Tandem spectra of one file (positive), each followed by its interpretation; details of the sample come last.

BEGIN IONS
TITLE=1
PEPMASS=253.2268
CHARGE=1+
95.0855 23 C7H11+ loss of C8H18N2O
98.0964 126 C6H12N+ loss of C9H17NO
109.1012 16
138.1277 129 C9H16N+ loss of C6H13NO
139.1117 99 C9H15O+ loss of C6H14N2
140.1433 33 C9H18N+ loss of C6H11NO
141.1469 39
154.1423 21
156.1380 21 C9H18NO+ loss of C6H11N
178.1591 98 C12H20N+ loss of C3H9NO
196.1695 488 C12H22NO+ loss of C3H7N
197.1174 17
235.1330 17
235.1693 21
235.2175 53 C15H27N2+ loss of H2O
236.2009 127 C15H26NO+ loss of NH3
253.2277 999 C15H29N2O+ (precursor)
END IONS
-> The ion is C15H29N2O+. Eluted at 0.7 min.
Chance of each structure for C15H28N2O [M+H]+: 2,2,8,8,10,10-hexamethyl-1,9-diazaspiro[5.5]undecan-4-one, CC1(C)CC2(CC(=O)CC(C)(C)N2)CC(C)(C)N1 11%; something else 89%

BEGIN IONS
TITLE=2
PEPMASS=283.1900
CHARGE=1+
95.0857 89 C7H11+ loss of C9H16O4
109.1013 180 C8H13+ loss of C8H14O4
121.1012 98 C9H13+ loss of C7H14O4
123.0806 75 C8H11O+ loss of C8H16O3
123.1170 223 C9H15+ loss of C7H12O4
133.0860 418
137.1323 110 C10H17+ loss of C6H10O4
153.0911 113 C9H13O2+ loss of C7H14O2
165.1639 177 C12H21+ loss of C4H6O4
167.0704 155 C9H11O3+ loss of C7H16O
167.1067 131 C10H15O2+ loss of C6H12O2
177.1124 81
177.1640 157 C13H21+ loss of C3H6O4
179.1797 296 C13H23+ loss of C3H4O4
181.0869 107 C10H13O3+ loss of C6H14O
181.1222 102 C11H17O2+ loss of C5H10O2
193.1590 89 C13H21O+ loss of C3H6O3
205.1589 97 C14H21O+ loss of C2H6O3
219.1745 136 C15H23O+ loss of CH2O2 + H2O
221.1534 96 C14H21O2+ loss of C2H6O2
223.1694 900 C14H23O2+ loss of C2H4O2
237.1485 157 C14H21O3+ loss of C2H6O
237.1849 94 C15H25O2+ loss of CH2O2
239.1759 96
247.1694 207 C16H23O2+ loss of 2 H2O
265.1423 97
265.1799 370 C16H25O3+ loss of H2O
283.1904 999 C16H27O4+ (precursor)
END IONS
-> Ion C16H27O4+, likely [M+H]+ of C16H26O4; structure open. Eluted at 3.0 min.

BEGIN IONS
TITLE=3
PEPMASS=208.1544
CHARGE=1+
96.0809 19 C6H10N+ loss of C3H12O4
98.0964 11 C6H12N+ loss of C3H10O4
103.0390 20 C4H7O3+ loss of C5H15NO
114.0914 25 C6H12NO+ loss of C3H10O3
126.0914 17 C7H12NO+ loss of C2H10O3
132.1019 199 C6H14NO2+ loss of C3H8O2
146.1175 230 C7H16NO2+ loss of C2H6O2
150.1125 94 C6H16NO3+ loss of C3H6O
190.0858 7
208.1544 999 C9H22NO4+ (precursor)
END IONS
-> The ion is C9H22NO4+. Eluted at 3.5 min.
Chance of each structure for C9H22NO4 [M]+: tris(2-hydroxyethyl)-(2-hydroxypropyl)azanium, CC(O)C[N+](CCO)(CCO)CCO 19%; tris(2-hydroxyethyl)-(3-hydroxypropyl)azanium, OCCC[N+](CCO)(CCO)CCO 9%; something else 72%

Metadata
Sample origin: Homo sapiens
Instrument: LTQ Orbitrap Velos
Run details: method: lipidomics LC-MS/MS positive mode, HSS T3 column, LTQ Orbitrap Velos; time: 12 h; treatment: icMERS-CoV infection; material: primary human airway epithelial cells
Dataset: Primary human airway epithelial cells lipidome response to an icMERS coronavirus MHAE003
